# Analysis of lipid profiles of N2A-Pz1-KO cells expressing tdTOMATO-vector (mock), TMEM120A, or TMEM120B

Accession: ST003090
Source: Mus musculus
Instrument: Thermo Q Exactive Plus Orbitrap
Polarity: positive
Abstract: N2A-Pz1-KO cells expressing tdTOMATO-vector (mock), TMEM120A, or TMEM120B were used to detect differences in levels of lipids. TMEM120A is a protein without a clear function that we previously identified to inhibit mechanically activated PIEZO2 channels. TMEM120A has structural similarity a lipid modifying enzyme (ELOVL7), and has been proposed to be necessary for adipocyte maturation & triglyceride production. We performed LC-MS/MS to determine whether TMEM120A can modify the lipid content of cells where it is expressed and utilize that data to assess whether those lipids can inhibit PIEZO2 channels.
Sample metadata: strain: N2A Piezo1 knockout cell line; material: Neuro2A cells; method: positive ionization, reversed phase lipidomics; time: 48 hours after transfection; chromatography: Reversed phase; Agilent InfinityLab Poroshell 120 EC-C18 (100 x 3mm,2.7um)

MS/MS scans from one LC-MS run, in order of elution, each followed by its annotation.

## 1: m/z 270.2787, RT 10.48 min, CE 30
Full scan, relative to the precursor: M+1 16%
57.0706 8 C4H9+
71.0862 11 C5H11+
97.0380 2
158.1537 14 C9H20NO+
270.2785 100 C17H36NO+ (precursor)
Assignment: Likely formula C17H35NO ([M+H]+, ion C17H36NO+). Estimated probability 0.97.
Chance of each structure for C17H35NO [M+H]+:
- N,N-bis(2-ethylhexyl)formamide, CCCCC(CC)CN(C=O)CC(CC)CCCC 0.28
- N,N-dioctylformamide, CCCCCCCCN(C=O)CCCCCCCC 0.06
- N-octylnonanamide, CCCCCCCCNC(=O)CCCCCCCC 0.04
- something else 0.62

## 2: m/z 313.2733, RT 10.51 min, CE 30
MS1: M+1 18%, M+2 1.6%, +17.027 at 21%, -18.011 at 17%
57.0344 11 C3H5O+
57.0707 40 C4H9+
69.0706 11 C5H9+
71.0862 33 C5H11+
81.0703 15 C6H9+
83.0862 13 C6H11+
85.1017 24 C6H13+
95.0860 23 C7H11+
109.1015 11 C8H13+
313.2735 100 C19H37O3+ (precursor)
Assignment: [M+H-H2O]+ of MG 16:0, C19H38O4. Estimated probability 0.91.

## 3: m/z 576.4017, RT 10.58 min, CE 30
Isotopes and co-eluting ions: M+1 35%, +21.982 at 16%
60.0815 2
86.0970 6 C5H12N+
88.1129 3
97.0344 3
104.1074 3
125.0001 4 C2H6O4P+
184.0730 100 C5H15NO4P+
311.2387 2
515.2510 3
576.3962 6
Assignment: lysophosphatidylcholine; LPC 22:2; C30H58NO7P; [M+H]+.

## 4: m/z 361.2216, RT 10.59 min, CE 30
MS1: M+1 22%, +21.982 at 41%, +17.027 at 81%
57.0706 3 C4H9+ (piece *CCCC)
68.9977 2 C3HO2+
97.0363 2
111.0078 3 C5H3O3+
129.0182 100 C5H5O4+
139.0024 4
157.0130 8 C6H5O5+
163.0750 2
185.0805 69 C9H13O4+
259.1532 5
Assignment: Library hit: Tributyl citrate; C18H32O7; [M+H]+; CCCCOC(=O)CC(O)(CC(=O)OCCCC)C(=O)OCCCC.

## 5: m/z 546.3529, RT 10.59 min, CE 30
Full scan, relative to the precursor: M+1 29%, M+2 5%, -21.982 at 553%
71.9322 17
86.0969 15 C5H12N+
97.0359 5
104.1073 100 C5H14NO+
146.9816 18 C2H5NaO4P+
341.3036 10
487.2090 5
487.2783 84
503.2475 4
546.3532 36 C26H54NNaO7P+ (precursor)
Assignment: LPC 18:0, C26H54NO7P, [M+Na]+ (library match).

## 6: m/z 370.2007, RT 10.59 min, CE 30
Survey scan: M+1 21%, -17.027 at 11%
67.0550 22 C5H7+
81.0705 3
88.1124 7
97.0372 6
102.1280 4
105.0337 59 C7H5O+
109.1013 100 C8H13+
123.0441 32 C7H7O2+
231.1380 9 C15H19O2+
280.8352 3
Assignment: Ion formula C22H28NO4+; adduct and structure open. Estimated probability 1.00.

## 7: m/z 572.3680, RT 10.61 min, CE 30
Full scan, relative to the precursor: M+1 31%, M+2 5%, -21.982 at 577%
57.0303 3
57.0330 5 C3H5O+
83.0859 3
86.0969 18 C5H12N+
97.0386 3
104.1073 100 C5H14NO+
146.9816 28 C2H5NaO4P+
367.3183 11 C21H44NaO3+
513.2946 100
572.3675 36 C28H56NNaO7P+ (precursor)
Assignment: Likely formula C28H56NO7P ([M+Na]+, ion C28H56NNaO7P+). Estimated probability 0.98.

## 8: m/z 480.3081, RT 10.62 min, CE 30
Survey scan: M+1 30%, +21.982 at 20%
62.0607 11 C2H8NO+
69.0705 6 C5H9+
71.9815 12
71.9859 6
83.0859 7 C6H11+
95.0858 6 C7H11+
97.0378 8
97.1013 5 C7H13+
308.2932 5
339.2887 100
Assignment: Lipid: LPE 18:1 (C23H46NO7P, [M+H]+).

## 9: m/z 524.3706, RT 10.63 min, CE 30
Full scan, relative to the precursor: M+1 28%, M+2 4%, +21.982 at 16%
60.0815 5 C3H10N+
86.0969 14 C5H12N+
97.0374 2
104.1073 74 C5H14NO+
125.0000 5 C2H6O4P+
184.0731 100 C5H15NO4P+
258.1106 1
341.3037 2
506.3605 10 C26H53NO6P+
524.3702 42 C26H55NO7P+ (precursor)
Assignment: Lipid: LPC 18:0 (C26H54NO7P, [M+H]+).

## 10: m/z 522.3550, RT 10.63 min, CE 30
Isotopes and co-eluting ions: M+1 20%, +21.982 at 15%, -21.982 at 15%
58.0659 5 C3H8N+
60.0815 5 C3H10N+
71.8951 8
71.8996 8
86.0968 16 C5H12N+
104.1072 54 C5H14NO+
125.0000 5 C2H6O4P+
184.0730 100 C5H15NO4P+
504.3434 8
522.3532 23 C26H53NO7P+ (precursor)
Assignment: Level 3: LPC 18:1 | C26H52NO7P | [M+H]+.

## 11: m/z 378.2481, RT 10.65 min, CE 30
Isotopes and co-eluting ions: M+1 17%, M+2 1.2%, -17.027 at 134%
88.1127 10
97.0342 3
97.0404 3
102.1279 6
111.0075 2
129.0182 100 C5H5O4+
139.0025 3
157.0127 7 C6H5O5+
185.0806 96 C9H13O4+
259.1535 30
Assignment: Ion formula C18H36NO7+; adduct and structure open. Estimated probability 0.94.

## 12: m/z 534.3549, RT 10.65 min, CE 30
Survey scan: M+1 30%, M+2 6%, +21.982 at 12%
81.0703 8 C6H9+
83.0861 6 C6H11+
95.0859 8 C7H11+
281.9105 6
288.9079 6
306.9182 16
322.9146 6
393.3354 100
474.8701 8
492.8811 22
Assignment: Level 3: LPE 22:2 | C27H52NO7P | [M+H]+. Double-bond position and branching are not determined.

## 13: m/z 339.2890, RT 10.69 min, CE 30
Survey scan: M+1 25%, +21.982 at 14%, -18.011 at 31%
57.0706 13 C4H9+
67.0549 16 C5H7+
69.0706 26 C5H9+
81.0705 22 C6H9+
83.0861 26 C6H11+
95.0859 29 C7H11+
97.1015 19 C7H13+
109.1010 18 C8H13+
121.1011 23 C9H13+
339.2888 100 C21H39O3+ (precursor)
Assignment: Ion formula C21H39O3+; adduct and structure open. Estimated probability 1.00.

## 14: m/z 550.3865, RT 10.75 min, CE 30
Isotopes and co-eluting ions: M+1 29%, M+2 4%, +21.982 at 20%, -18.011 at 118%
60.0816 4 C3H10N+
86.0969 15 C5H12N+
97.0372 2
104.1073 69 C5H14NO+
125.0000 5 C2H6O4P+
184.0730 100 C5H15NO4P+
258.1090 1
367.3207 2
532.3747 10
550.3857 32 C28H57NO7P+ (precursor)
Assignment: Level 3: LPC 20:1 | C28H56NO7P | [M+H]+.

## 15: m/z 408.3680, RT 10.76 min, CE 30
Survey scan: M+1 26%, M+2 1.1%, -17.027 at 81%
57.0343 63 C3H5O+
57.0707 47 C4H9+
71.0862 53 C5H11+
75.0446 100 C3H7O2+
85.1017 33 C6H13+
131.0702 38 C6H11O3+
133.0857 25
149.0806 47 C6H13O4+
167.0912 24 C6H15O5+
391.3412 38
Assignment: Likely formula C22H46O5 ([M+NH4]+, ion C22H50NO5+). Class: Glycerolipids. Estimated probability 0.94.
Chance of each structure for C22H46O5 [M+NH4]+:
- 3-(3-hexadecoxy-2-hydroxypropoxy)propane-1,2-diol, CCCCCCCCCCCCCCCCOCC(O)COCC(O)CO 0.43
- CC(C)CCCC(C)CCCC(C)CCCOCC(O)COCC(O)CO 0.17
- something else 0.40

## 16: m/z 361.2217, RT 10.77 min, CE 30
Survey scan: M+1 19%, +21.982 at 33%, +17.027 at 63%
57.0707 4 C4H9+ (piece *CCCC)
68.9978 2 C3HO2+
111.0077 2 C5H3O3+
129.0182 100 C5H5O4+
139.0026 4
157.0131 7 C6H5O5+
163.0747 2
164.0787 1
185.0806 66 C9H13O4+
259.1535 4
Assignment: [M+H]+, C18H32O7, CCCCOC(=O)CC(O)(CC(=O)OCCCC)C(=O)OCCCC, Tributyl citrate [level 2]

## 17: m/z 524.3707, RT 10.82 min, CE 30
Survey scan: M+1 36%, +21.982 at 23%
60.0816 3
86.0969 14 C5H12N+
88.1122 3
97.0358 3
104.1073 81 C5H14NO+
124.9996 4 C2H6O4P+
184.0731 100 C5H15NO4P+
341.3042 3
506.3603 14
524.3696 40 C26H55NO7P+ (precursor)
Assignment: LPC 18:0, C26H54NO7P, [M+H]+; lysophosphatidylcholine by its class-specific fragments.

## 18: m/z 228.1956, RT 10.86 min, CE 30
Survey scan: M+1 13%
67.0550 26 C5H7+
69.0705 19 C5H9+
81.0704 43 C6H9+
83.0861 48 C6H11+
95.0859 100 C7H11+
97.1015 33 C7H13+
109.1014 69 C8H13+
133.1010 20 C10H13+
175.1479 76 C13H19+
193.1584 40 C13H21O+
Assignment: Ion formula C13H26NO2+; adduct and structure open. Estimated probability 1.00.

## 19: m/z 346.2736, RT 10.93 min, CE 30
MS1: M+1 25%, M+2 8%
57.0707 53 C4H9+
67.0549 75 C5H7+
81.0705 100 C6H9+
93.0703 77 C7H9+
95.0859 69 C7H11+
97.0391 68
97.1018 76 C7H13+
107.0853 59 C8H11+
121.1015 67 C9H13+
145.1016 59 C11H13+
Assignment: Ion formula C22H36NO2+; adduct and structure open. Estimated probability 0.92.

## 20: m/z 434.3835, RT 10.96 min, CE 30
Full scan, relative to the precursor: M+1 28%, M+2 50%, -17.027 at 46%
57.0343 71 C3H5O+
69.0705 39 C5H9+
74.0970 100
75.0446 83 C3H7O2+
83.0860 41 C6H11+
97.1016 57 C7H13+
111.1171 27 C8H15+
131.0699 39 C6H11O3+
149.0806 34 C6H13O4+
167.0909 42 C6H15O5+
Assignment: Ion formula C24H52NO5+; adduct and structure open. Estimated probability 0.96.

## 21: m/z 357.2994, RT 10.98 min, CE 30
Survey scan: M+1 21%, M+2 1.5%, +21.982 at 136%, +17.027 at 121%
69.0705 52 C5H9+
81.0705 67 C6H9+
83.0861 55 C6H11+
95.0859 90 C7H11+
97.1015 53 C7H13+
121.1012 86 C9H13+
135.1167 80 C10H15+
247.2416 87
265.2516 100
339.2889 89
Assignment: C21H40O4, seen as [M+H]+: MG 18:1.

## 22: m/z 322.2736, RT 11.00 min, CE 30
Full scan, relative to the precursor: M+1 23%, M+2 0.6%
55.9919 46
81.0704 78 C6H9+
88.1125 64
95.0290 52
95.0856 51 C7H11+
97.0355 96
199.1690 100 C12H23O2+
314.8875 52
Assignment: Ion formula C20H36NO2+; adduct and structure open. Estimated probability 1.00.

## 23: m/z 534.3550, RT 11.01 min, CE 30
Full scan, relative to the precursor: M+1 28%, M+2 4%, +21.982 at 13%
62.0609 16 C2H8NO+
71.9021 14
288.9074 18
300.9099 13
306.9198 41
318.9194 14
322.9145 15
393.3352 100
474.8686 23
492.8814 43
Assignment: lysophosphatidylethanolamine; LPE 22:2; C27H52NO7P; [M+H]+.

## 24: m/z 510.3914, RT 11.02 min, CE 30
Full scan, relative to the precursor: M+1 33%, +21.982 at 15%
57.0705 2 C4H9+
60.0815 3 C3H10N+
71.0860 1 C5H11+
86.0969 9 C5H12N+
97.0380 3
104.1072 100 C5H14NO+
124.9997 6 C2H6O4P+
184.0731 14 C5H15NO4P+
369.3347 4
510.3917 38 C26H57NO6P+ (precursor)
Assignment: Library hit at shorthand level: LPC O-18:0 | C26H56NO6P | [M+H]+.

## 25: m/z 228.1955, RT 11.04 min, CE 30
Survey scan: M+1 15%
67.0549 27 C5H7+
81.0704 38 C6H9+
83.0860 45 C6H11+
95.0859 100 C7H11+
97.1015 31 C7H13+
109.1013 64 C8H13+
133.1011 21 C10H13+
175.1478 72 C13H19+
193.1584 37 C13H21O+
228.1957 20 C13H26NO2+ (precursor)
Assignment: Ion formula C13H26NO2+; adduct and structure open. Class: Fatty Acyls. Estimated probability 1.00.

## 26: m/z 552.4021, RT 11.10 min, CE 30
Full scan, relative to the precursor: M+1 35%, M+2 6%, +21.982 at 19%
60.0813 3
86.0969 11 C5H12N+
97.0370 4
102.1278 3
104.1073 62 C5H14NO+
125.0000 3
184.0730 100 C5H15NO4P+
491.2480 6
534.3879 12
552.4020 30 C28H59NO7P+ (precursor)
Assignment: Lipid: LPC 20:0 (C28H58NO7P, [M+H]+).

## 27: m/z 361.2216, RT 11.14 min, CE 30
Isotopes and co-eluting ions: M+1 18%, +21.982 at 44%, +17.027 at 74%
57.0707 3 C4H9+ (piece *CCCC)
68.9979 1 C3HO2+
89.0601 1
111.0080 3 C5H3O3+
129.0182 100 C5H5O4+
139.0022 5
157.0131 8 C6H5O5+
163.0750 1
185.0805 68 C9H13O4+
259.1532 5
Assignment: Putatively Tributyl citrate (C18H32O7, [M+H]+): CCCCOC(=O)CC(O)(CC(=O)OCCCC)C(=O)OCCCC

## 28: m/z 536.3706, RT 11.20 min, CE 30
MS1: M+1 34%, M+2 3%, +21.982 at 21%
57.0707 4 C4H9+
69.0706 7 C5H9+
71.0862 5 C5H11+
81.0703 5 C6H9+
83.0860 5 C6H11+
95.0858 6 C7H11+
97.1015 6 C7H13+
104.1073 4
109.1013 4 C8H13+
395.3512 100
Assignment: lysophosphatidylethanolamine; LPE 22:1; C27H54NO7P; [M+H]+.

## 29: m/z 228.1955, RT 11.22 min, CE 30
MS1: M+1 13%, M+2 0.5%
67.0549 25 C5H7+
69.0705 20 C5H9+
81.0704 39 C6H9+
83.0861 46 C6H11+
95.0859 100 C7H11+
97.1015 32 C7H13+
109.1014 60 C8H13+
133.1011 20 C10H13+
175.1479 73 C13H19+
193.1584 37 C13H21O+
Assignment: Ion formula C13H26NO2+; adduct and structure open. Class: Fatty Acyls. Estimated probability 1.00.

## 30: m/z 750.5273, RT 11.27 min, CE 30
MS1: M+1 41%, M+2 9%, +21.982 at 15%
61.0727 2
86.0969 7 C5H12N+
97.0374 3
124.9999 3
170.1309 2
184.0731 100 C5H15NO4P+
718.5004 11
Assignment: Ion formula C39H77NO10P+; adduct and structure open. Estimated probability 0.98.
